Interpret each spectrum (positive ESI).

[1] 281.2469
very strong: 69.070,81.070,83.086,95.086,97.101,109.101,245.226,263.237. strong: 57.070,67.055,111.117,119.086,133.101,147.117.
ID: Composition C18H33O2+; not identified further. (p = 1.00). It comes off at 5.2 min.
Peak assignments: 263.237 C18H31O+ | 245.226 C18H29+ | 147.117 C11H15+ | 133.101 C10H13+ | 119.086 C9H11+ | 111.117 C8H15+ | 109.101 C8H13+ | 97.101 C7H13+ | 95.086 C7H11+ | 83.086 C6H11+ | 81.070 C6H9+ | 69.070 C5H9+ | 67.055 C5H7+ | 57.070 C4H9+

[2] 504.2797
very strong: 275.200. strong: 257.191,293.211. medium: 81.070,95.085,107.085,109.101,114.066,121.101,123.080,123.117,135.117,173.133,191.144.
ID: C24H42NO10+; most likely C24H38O10 as [M+NH4]+. No structure assigned. (p = 0.91). It comes off at 5.1 min.
Peak assignments: 293.211 C18H29O3+ | 275.200 C18H27O2+ | 257.191 C18H25O+ | 191.144 C13H19O+ | 173.133 C13H17+ | 135.117 C10H15+ | 123.117 C9H15+ | 123.080 C8H11O+ | 121.101 C9H13+ | 109.101 C8H13+ | 107.085 C8H11+ | 95.085 C7H11+ | 81.070 C6H9+

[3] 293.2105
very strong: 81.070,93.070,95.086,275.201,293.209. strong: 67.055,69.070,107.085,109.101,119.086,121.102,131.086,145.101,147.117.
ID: Composition C18H29O3+; not identified further. (p = 1.00) May be an in-source fragment of scan 2. It comes off at 5.1 min.
Peak assignments: 293.209 precursor | 275.201 C18H27O2+ | 147.117 C11H15+ | 145.101 C11H13+ | 131.086 C10H11+ | 121.102 C9H13+ | 119.086 C9H11+ | 109.101 C8H13+ | 107.085 C8H11+ | 95.086 C7H11+ | 93.070 C7H9+ | 81.070 C6H9+ | 69.070 C5H9+ | 67.055 C5H7+

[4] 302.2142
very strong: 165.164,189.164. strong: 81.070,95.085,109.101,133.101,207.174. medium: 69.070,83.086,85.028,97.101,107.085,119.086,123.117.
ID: Tentative composition C16H32NO2S+. (p = 0.81). It comes off at 5.1 min.
Peak assignments: 207.174 C14H23O+ | 189.164 C14H21+ | 165.164 C12H21+ | 133.101 C10H13+ | 123.117 C9H15+ | 119.086 C9H11+ | 109.101 C8H13+ | 107.085 C8H11+ | 97.101 C7H13+ | 95.085 C7H11+ | 85.028 C4H5O2+ | 83.086 C6H11+ | 81.070 C6H9+ | 69.070 C5H9+

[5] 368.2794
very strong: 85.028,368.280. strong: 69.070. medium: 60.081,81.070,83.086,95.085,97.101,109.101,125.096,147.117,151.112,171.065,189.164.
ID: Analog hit: CAR 18:2 | [M+H]+ | delta -56.0626 | -C4H8. Likely C21H37NO4, observed as [M+H]+. Probably C4H8 fewer (shorter chain); the site is not known. The link is tentative. It comes off at 5.0 min.
Peak assignments: 368.280 precursor | 189.164 C14H21+ | 147.117 C11H15+ | 109.101 C8H13+ | 97.101 C7H13+ | 95.085 C7H11+ | 85.028 C4H5O2+ | 83.086 C6H11+ | 81.070 C6H9+ | 69.070 C5H9+ | 60.081 C3H10N+

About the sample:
Species: Homo sapiens
Instrument: Q Exactive
This injection: method: C18 RP-UHPLC, positive mode, Q Exactive; material: urine
Data set: IIN - Seed Urine Data
